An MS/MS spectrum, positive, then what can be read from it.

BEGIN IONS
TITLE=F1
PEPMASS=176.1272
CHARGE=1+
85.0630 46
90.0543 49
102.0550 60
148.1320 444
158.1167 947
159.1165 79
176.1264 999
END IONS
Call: Peaks explained: 158.1167 C8H16NO2+, 148.1320 C7H18NO2+. Likely formula C8H17NO3 ([M+H]+, ion C8H18NO3+). Eluted at 61 s.

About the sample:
Sample origin: Homo sapiens
Instrument: maXis impact HD
Run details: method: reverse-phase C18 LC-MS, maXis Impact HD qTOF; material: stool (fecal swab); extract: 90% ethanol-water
Project: American Gut Phase 1 - Metabolomics
